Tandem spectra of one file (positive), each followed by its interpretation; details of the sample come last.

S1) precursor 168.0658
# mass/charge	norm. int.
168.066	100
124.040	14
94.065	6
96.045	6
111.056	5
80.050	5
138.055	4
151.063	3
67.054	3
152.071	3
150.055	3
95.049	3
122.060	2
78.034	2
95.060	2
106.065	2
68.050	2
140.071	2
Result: The ion is C8H10NO3+. tR 12.1 min. CE 53.
Annotated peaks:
  67.054 = C5H7+
  68.050 = C4H6N+
  78.034 = C5H4N+ loss of C3H6O3
  80.050 = C5H6N+ loss of C3H4O3
  94.065 = C6H8N+ loss of C2H2O3
  95.049 = C6H7O+ loss of C2H3NO2
  96.045 = C5H6NO+ loss of C3H4O2
  106.065 = C7H8N+ loss of CH2O3
  122.060 = C7H8NO+ loss of CH2O2
  124.040 = C6H6NO2+ loss of C2H4O
  138.055 = C7H8NO2+ loss of CH2O
  140.071 = C7H10NO2+ loss of CO
  150.055 = C8H8NO2+ loss of H2O
  151.063 = C8H9NO2+•
  168.066 = C8H10NO3+ (precursor)

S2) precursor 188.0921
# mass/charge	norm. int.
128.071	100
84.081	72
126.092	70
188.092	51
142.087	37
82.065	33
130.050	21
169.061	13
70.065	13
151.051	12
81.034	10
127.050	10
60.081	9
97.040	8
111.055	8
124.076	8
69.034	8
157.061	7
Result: The ion is C8H14NO4+. tR 12.1 min. CE 53.
Annotated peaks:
  60.081 = C3H10N+
  69.034 = C4H5O+
  70.065 = C4H8N+
  81.034 = C5H5O+
  82.065 = C5H8N+
  84.081 = C5H10N+
  124.076 = C7H10NO+ loss of CH2O2 + H2O
  126.092 = C7H12NO+ loss of CH2O3
  128.071 = C6H10NO2+ loss of C2H4O2
  130.050 = C5H8NO3+ loss of C3H6O
  142.087 = C7H12NO2+ loss of CH2O2
  188.092 = C8H14NO4+ (precursor)

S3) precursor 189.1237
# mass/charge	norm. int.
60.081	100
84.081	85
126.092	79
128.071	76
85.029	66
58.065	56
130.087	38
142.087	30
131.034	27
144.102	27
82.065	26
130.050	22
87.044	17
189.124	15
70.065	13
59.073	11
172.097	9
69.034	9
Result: The ion is C8H17N2O3+. tR 12.1 min. CE 53.
Annotated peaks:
  58.065 = C3H8N+
  60.081 = C3H10N+
  69.034 = C4H5O+
  70.065 = C4H8N+
  82.065 = C5H8N+
  84.081 = C5H10N+
  85.029 = C4H5O2+
  87.044 = C4H7O2+
  126.092 = C7H12NO+ loss of CH5NO2
  128.071 = C6H10NO2+ loss of C2H7NO
  130.050 = C5H8NO3+ loss of C3H9N
  130.087 = C6H12NO2+ loss of C2H5NO
  142.087 = C7H12NO2+ loss of CH5NO
  144.102 = C7H14NO2+ loss of CH3NO
  172.097 = C8H14NO3+ loss of NH3
  189.124 = C8H17N2O3+ (precursor)

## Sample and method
Study organism: Mus musculus
Acquired on: Thermo Q Exactive Orbitrap
Preparation in this study: Stool homogenized in 50% acetonitrile, extracted with cold methanol containing labelled internal standards; 10 uL injected on HILIC (ZIC-pHILIC) LC-MS, Q Exactive Orbitrap, full scan with polarity switching, 85-1275 m/z; IDEOM processing.
Run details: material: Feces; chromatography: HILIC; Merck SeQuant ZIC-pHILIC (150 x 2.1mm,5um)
Title: Human to mouse microbiota transfer model demonstrates disease-modifying effects of the short-chain fatty acid biotherapy modified microbiota
